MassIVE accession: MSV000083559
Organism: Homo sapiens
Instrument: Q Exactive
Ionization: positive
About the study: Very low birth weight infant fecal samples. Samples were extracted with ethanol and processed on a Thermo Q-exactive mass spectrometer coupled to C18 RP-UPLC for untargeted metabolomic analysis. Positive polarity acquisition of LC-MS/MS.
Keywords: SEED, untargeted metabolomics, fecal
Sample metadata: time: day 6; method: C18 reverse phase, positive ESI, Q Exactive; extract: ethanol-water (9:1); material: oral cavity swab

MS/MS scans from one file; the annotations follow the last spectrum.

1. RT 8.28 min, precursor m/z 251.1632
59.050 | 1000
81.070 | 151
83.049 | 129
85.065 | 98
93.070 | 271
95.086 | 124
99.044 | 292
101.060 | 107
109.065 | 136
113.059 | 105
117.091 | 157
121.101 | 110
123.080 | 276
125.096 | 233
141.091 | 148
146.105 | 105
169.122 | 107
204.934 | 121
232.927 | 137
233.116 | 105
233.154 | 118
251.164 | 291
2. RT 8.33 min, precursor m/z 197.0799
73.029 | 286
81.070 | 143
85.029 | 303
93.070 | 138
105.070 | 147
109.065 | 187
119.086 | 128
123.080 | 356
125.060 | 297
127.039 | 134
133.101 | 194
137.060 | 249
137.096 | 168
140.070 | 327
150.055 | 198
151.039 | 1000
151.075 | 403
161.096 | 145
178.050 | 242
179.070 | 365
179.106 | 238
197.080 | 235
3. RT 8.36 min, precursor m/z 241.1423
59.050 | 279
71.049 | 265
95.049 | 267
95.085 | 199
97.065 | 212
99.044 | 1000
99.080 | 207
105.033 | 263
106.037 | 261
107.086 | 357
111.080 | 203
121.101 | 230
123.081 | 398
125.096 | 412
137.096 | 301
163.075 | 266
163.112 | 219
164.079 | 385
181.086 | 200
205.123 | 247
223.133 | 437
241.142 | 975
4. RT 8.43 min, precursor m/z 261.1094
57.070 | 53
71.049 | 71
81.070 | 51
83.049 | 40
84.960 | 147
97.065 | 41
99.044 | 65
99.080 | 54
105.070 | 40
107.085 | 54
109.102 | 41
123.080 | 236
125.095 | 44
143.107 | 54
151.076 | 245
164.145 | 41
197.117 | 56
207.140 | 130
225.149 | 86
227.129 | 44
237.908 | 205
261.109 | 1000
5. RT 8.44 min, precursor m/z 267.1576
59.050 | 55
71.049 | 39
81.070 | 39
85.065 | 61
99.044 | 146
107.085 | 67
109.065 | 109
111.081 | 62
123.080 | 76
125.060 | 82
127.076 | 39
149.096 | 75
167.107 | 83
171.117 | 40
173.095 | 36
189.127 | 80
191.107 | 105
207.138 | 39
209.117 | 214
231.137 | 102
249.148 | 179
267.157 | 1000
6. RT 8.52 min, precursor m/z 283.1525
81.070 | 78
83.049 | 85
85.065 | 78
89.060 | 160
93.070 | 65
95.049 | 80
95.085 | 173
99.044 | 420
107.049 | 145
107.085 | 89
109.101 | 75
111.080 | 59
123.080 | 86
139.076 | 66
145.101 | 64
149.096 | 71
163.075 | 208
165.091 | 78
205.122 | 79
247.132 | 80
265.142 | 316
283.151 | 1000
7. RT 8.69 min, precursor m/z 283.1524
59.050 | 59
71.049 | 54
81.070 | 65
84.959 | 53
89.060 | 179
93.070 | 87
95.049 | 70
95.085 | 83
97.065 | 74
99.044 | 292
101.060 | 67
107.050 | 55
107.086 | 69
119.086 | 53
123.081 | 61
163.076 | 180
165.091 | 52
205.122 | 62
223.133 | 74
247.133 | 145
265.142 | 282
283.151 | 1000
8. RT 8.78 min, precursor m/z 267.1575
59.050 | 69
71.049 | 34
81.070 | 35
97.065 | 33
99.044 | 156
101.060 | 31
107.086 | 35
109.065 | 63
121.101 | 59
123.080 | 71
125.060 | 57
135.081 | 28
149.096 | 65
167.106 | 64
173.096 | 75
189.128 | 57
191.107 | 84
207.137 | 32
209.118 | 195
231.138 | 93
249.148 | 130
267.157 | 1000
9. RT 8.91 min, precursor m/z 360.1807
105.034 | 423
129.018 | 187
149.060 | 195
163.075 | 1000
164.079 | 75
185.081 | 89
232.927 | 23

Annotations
1 (251.1632): Likely formula C15H22O3 ([M+H]+, ion C15H23O3+).
Fragment ions: 251.164 precursor; 233.154 C15H21O2+ loss of H2O; 169.122 C10H17O2+ loss of C5H6O; 141.091 C8H13O2+; 117.091 C6H13O2+; 113.059 C6H9O2+; 109.065 C7H9O+; 101.060 C5H9O2+; 99.044 C5H7O2+; 95.086 C7H11+; 93.070 C7H9+; 85.065 C5H9O+; 83.049 C5H7O+; 81.070 C6H9+; 59.050 C3H7O+
2 (197.0799): Likely formula C10H12O4 ([M+H]+, ion C10H13O4+). (p = 0.84).
Fragment ions: 197.080 precursor; 179.070 C10H11O3+ loss of H2O; 151.075 C9H11O2+ loss of CH2O2; 151.039 C8H7O3+ loss of C2H6O; 137.060 C8H9O2+ loss of C2H4O2; 127.039 C6H7O3+ loss of C4H6O; 125.060 C7H9O2+ loss of C3H4O2; 119.086 C9H11+ loss of CH2O4; 109.065 C7H9O+ loss of C3H4O3; 105.070 C8H9+ loss of C2H4O4; 93.070 C7H9+; 85.029 C4H5O2+; 81.070 C6H9+; 73.029 C3H5O2+
3 (241.1423): Likely formula C13H20O4 ([M+H]+, ion C13H21O4+). (p = 0.79).
Fragment ions: 241.142 precursor; 223.133 C13H19O3+ loss of H2O; 205.123 C13H17O2+ loss of 2 H2O; 181.086 C10H13O3+ loss of C3H8O; 163.112 C11H15O+ loss of C2H6O3; 163.075 C10H11O2+ loss of C3H10O2; 137.096 C9H13O+; 111.080 C7H11O+; 107.086 C8H11+; 105.033 C7H5O+; 99.080 C6H11O+; 99.044 C5H7O2+; 97.065 C6H9O+; 95.085 C7H11+; 95.049 C6H7O+; 71.049 C4H7O+; 59.050 C3H7O+
4 (261.1094): Likely formula C13H18O4 ([M+Na]+, ion C13H18NaO4+). Class: Benzene and substituted derivatives. This ion alone may not settle the call.
Fragment ions: 261.109 precursor; 197.117 C11H17O3+ loss of C2HNaO; 151.076 C9H11O2+; 143.107 C8H15O2+; 109.102 C8H13+; 107.085 C8H11+; 105.070 C8H9+; 99.080 C6H11O+; 99.044 C5H7O2+; 97.065 C6H9O+; 83.049 C5H7O+; 81.070 C6H9+; 71.049 C4H7O+; 57.070 C4H9+
5 (267.1576): No annotation.
6 (283.1525): Unassigned.
7 (283.1524): Unassigned.
8 (267.1575): Not annotated.
9 (360.1807): Likely formula C20H22O5 ([M+NH4]+, ion C20H26NO5+). Class: Benzene and substituted derivatives. (p = 0.95).
Chance of each structure for C20H22O5 [M+NH4]+: 0.30 Di(propylene glycol) dibenzoate, CC(COCC(C)OC(=O)c1ccccc1)OC(=O)c1ccccc1; 0.14 2-(2-benzoyloxypropoxy)propyl benzoate, CC(COC(=O)c1ccccc1)OCC(C)OC(=O)c1ccccc1; 0.08 3-(3-benzoyloxypropoxy)propyl benzoate, O=C(OCCCOCCCOC(=O)c1ccccc1)c1ccccc1; 0.07 2-(1-benzoyloxypropan-2-yloxy)propyl benzoate, CC(COC(=O)c1ccccc1)OC(C)COC(=O)c1ccccc1; 0.41 none of these
Fragment ions: 185.081 C9H13O4+; 163.075 C10H11O2+; 149.060 C9H9O2+; 129.018 C5H5O4+; 105.034 C7H5O+
